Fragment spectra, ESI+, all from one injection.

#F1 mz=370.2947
55.0547	265	C4H7+
57.0702	242	C4H9+
60.0446	494	C2H6NO+
67.0544	436	C5H7+
69.0700	277	C5H9+
71.0856	241	C5H11+
79.0541	190	C6H7+
81.0700	442	C6H9+
83.0854	186	C6H11+
88.0394	152	C3H6NO2+
91.0542	197	C7H7+
93.0699	342	C7H9+
95.0855	461	C7H11+
105.0699	204	C8H9+
106.0499	999	C3H8NO3+
107.0857	131	C8H11+
109.1013	163	C8H13+
121.1012	157	C9H13+
133.1015	143	C10H13+
135.1170	192	C10H15+
147.1175	133	C11H15+
370.2934	223	precursor
Call: The ion is C21H40NO4+. Likely class: Carboxylic acids and derivatives. Retention 191 s.

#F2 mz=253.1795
55.0546	293	C4H7+ (C11H18O3 lost)
57.0338	123	C3H5O+ (C12H20O2 lost)
67.0544	379	C5H7+ (C10H18O3 lost)
69.0700	235	C5H9+ (C10H16O3 lost)
79.0543	368	C6H7+ (C9H18O3 lost)
81.0699	999	C6H9+ (C9H16O3 lost)
83.0855	163	C6H11+ (C9H14O3 lost)
91.0542	292	C7H7+ (C8H18O3 lost)
93.0699	347	C7H9+ (C8H16O3 lost)
95.0856	379	C7H11+ (C8H14O3 lost)
105.0700	214	C8H9+ (C7H16O3 lost)
107.0855	290	C8H11+ (C7H14O3 lost)
109.0648	541	C7H9O+ (C8H16O2 lost)
109.1013	162	C8H13+ (C7H12O3 lost)
111.0804	118	C7H11O+ (C8H14O2 lost)
119.0855	310	C9H11+ (C6H14O3 lost)
121.1011	173	C9H13+ (C6H12O3 lost)
133.1012	206	C10H13+ (C5H12O3 lost)
177.0114	127
179.1432	178	C12H19O+ (C3H6O2 lost)
199.1482	141	C15H19+ (3 H2O lost)
235.1693	759	C15H23O2+ (H2O lost)
Call: The ion is C15H25O3+. Retention 177 s.

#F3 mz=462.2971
55.0546	101	C4H7+
56.0498	75	C3H6N+
58.0654	63	C3H8N+
67.0544	301	C5H7+
69.0700	129	C5H9+
70.0652	99	C4H8N+
79.0542	128	C6H7+
81.0699	268	C6H9+
82.0651	74	C5H8N+
83.0856	59	C6H11+
84.0808	155	C5H10N+
93.0698	140	C7H9+
95.0855	233	C7H11+
98.9843	123	H4O4P+
107.0854	78	C8H11+
109.1011	79	C8H13+
121.1012	84	C9H13+
290.2842	554	C20H36N+ (C3H9O6P lost)
308.2947	653	C20H38NO+ (C3H7O5P lost)
388.2605	68	C20H39NO4P+ (C3H6O2 lost)
444.2868	489	C23H43NO5P+ (H2O lost)
462.2979	999	precursor
Call: The ion is C23H45NO6P+. Likely class: Glycerophospholipids. Retention 180 s.

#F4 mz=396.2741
55.0545	164	C4H7+
60.0446	174	C2H6NO+
67.0543	234	C5H7+
69.0700	211	C5H9+
71.0856	101	C5H11+
79.0542	167	C6H7+
81.0699	219	C6H9+
83.0855	165	C6H11+
85.0284	243	C4H5O2+
91.0542	167	C7H7+
93.0698	193	C7H9+
95.0855	179	C7H11+
105.0699	139	C8H9+
107.0855	89	C8H11+
128.1432	116	C8H18N+
154.1225	89	C9H16NO+
168.1383	115	C10H18NO+
318.2426	91	C20H32NO2+ (C2H6O3 lost)
319.2268	105	C20H31O3+ (C2H7NO2 lost)
336.2527	120	C20H34NO3+ (C2H4O2 lost)
378.2644	173	C22H36NO4+ (H2O lost)
396.2740	999	precursor
Call: Level 3: CAR 15:3;O | C22H37NO5 | [M+H]+. Retention 174 s.

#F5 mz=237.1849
55.0545	84	C4H7+ (C11H18O2 lost)
61.0109	221
67.0543	581	C5H7+ (C10H18O2 lost)
79.0542	144	C6H7+ (C9H18O2 lost)
81.0699	615	C6H9+ (C9H16O2 lost)
86.0058	173
91.0542	81	C7H7+ (C8H18O2 lost)
93.0699	156	C7H9+ (C8H16O2 lost)
95.0491	85	C6H7O+ (C9H18O lost)
95.0855	999	C7H11+ (C8H14O2 lost)
107.0855	80	C8H11+ (C7H14O2 lost)
109.1011	442	C8H13+ (C7H12O2 lost)
121.1011	94	C9H13+ (C6H12O2 lost)
123.1168	77	C9H15+ (C6H10O2 lost)
131.0855	75
135.1167	73	C10H15+ (C5H10O2 lost)
152.0164	398
163.1118	74	C11H15O+ (C4H10O lost)
177.0116	311
191.0273	72
193.9728	192
237.1846	228	precursor
Call: The ion is C15H25O2+. Retention 174 s.

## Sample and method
Species: Mus musculus
Acquired on: Q Exactive
Preparation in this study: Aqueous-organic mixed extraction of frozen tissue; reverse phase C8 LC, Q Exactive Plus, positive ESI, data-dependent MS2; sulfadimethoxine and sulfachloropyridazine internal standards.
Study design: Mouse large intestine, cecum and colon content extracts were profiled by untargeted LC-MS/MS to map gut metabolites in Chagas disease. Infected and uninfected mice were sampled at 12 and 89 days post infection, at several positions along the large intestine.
This injection: time: 89 days post infection; health: healthy; material: large intestine tissue; setting: 2.5 cm from anus; treatment: uninfected control; method: reverse phase C8, positive ESI, Q Exactive Plus, ddMS2
Title: Mice GIMap Large-Intestine Positive
